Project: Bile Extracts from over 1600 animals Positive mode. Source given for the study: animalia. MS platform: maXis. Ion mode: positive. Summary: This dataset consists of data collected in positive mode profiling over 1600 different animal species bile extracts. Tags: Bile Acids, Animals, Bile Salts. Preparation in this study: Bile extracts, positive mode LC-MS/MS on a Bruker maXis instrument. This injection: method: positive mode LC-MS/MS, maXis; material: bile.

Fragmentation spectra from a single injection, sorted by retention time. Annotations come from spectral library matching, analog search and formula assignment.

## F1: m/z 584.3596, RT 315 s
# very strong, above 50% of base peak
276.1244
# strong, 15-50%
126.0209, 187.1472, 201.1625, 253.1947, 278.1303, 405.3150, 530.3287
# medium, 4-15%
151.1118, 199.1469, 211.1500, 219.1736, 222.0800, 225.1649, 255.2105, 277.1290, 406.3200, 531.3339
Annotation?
Likely formula C31H53NO7S ([M+H]+, ion C31H54NO7S+).
Fragment ions: 126.0209 = C2H8NO3S+; 151.1118 = C10H15O+; 187.1472 = C14H19+; 199.1469 = C15H19+; 201.1625 = C15H21+; 219.1736 = C15H23O+; 222.0800 = C8H16NO4S+; 253.1947 = C19H25+; 255.2105 = C19H27+; 530.3287 = C31H48NO4S+

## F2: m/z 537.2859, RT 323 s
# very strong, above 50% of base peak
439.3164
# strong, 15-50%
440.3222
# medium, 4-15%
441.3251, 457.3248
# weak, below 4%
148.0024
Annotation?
Likely formula C27H46O7S ([M+Na]+, ion C27H46NaO7S+).
Fragment ions: 439.3164 = C27H44NaO3+; 457.3248 = C27H46NaO4+

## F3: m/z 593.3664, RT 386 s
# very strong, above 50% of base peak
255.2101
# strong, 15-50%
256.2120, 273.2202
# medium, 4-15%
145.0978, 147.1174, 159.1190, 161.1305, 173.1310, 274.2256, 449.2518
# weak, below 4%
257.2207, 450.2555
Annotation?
Level 3: related to the [M+H]+ ion of Timosaponin a1, CC1CCC2(OC1)OC1CC3C4CCC5CC(OC6OC(CO)C(O)C(O)C6O)CCC5(C)C4CCC3(C)C1C2C, with +O -H2 (+13.9793 Da). That gives C33H52O9 ([M+H]+). The formula is firmer than the structure.
Fragment ions: 147.1174 = C11H15+; 161.1305 = C12H17+; 173.1310 = C13H17+; 255.2101 = C19H27+; 273.2202 = C19H29O+; 449.2518 = C25H37O7+

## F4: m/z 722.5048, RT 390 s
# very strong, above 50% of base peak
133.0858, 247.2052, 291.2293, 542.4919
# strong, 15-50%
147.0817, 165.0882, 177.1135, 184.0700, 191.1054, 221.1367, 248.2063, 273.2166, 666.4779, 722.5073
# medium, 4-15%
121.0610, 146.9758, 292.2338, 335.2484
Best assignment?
Composition C37H72NO12+; not identified further.
Fragment ions: 133.0858 = C6H13O3+; 147.0817 = C10H11O+; 177.1135 = C8H17O4+; 191.1054 = C12H15O2+; 221.1367 = C10H21O5+; 247.2052 = C17H27O+; 291.2293 = C19H31O2+; 542.4919 = C36H64NO2+; 666.4779 = C34H68NO11+; 722.5073 = C37H72NO12+ (precursor)

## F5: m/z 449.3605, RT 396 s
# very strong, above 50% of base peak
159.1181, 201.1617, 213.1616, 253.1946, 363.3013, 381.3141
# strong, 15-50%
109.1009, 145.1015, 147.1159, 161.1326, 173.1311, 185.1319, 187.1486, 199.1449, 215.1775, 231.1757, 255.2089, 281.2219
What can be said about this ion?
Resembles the [M+H-H2O]+ spectrum of 5beta-Bufol (CC(CCCC(C)(O)CO)C1CCC2C3C(O)CC4CC(O)CCC4(C)C3CC(O)C12C, m/z 435.3469); the precursor differs by +CH2. That gives C28H49O4+. Treat the relationship as a lead only.
Fragment ions: 109.1009 = C8H13+; 145.1015 = C11H13+; 147.1159 = C11H15+; 159.1181 = C12H15+; 161.1326 = C12H17+; 173.1311 = C13H17+; 185.1319 = C14H17+; 187.1486 = C14H19+; 201.1617 = C15H21+; 213.1616 = C16H21+; 215.1775 = C16H23+; 363.3013 = C27H39+; 381.3141 = C27H41O+

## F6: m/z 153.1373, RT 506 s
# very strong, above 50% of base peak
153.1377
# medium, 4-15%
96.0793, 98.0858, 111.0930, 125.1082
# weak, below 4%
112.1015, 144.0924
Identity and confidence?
1,8-Diazabicyclo[5.4.0]undec-7-ene, C9H16N2, [M+H]+, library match (level 2). SMILES C1CCC2=NCCCN2CC1 Isomers are not excluded.
Fragment ions: 96.0793 = C6H10N+; 111.0930 = C6H11N2+; 125.1082 = C7H13N2+; 153.1377 = C9H17N2+ (precursor)

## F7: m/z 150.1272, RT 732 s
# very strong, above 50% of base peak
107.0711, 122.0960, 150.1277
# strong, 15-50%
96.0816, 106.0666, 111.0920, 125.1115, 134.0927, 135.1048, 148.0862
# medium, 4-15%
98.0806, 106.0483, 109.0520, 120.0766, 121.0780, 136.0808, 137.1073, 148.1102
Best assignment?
Composition C10H16N+; not identified further.
Fragment ions: 96.0816 = C6H10N+; 106.0666 = C7H8N+; 122.0960 = C8H12N+; 150.1277 = C10H16N+ (precursor)
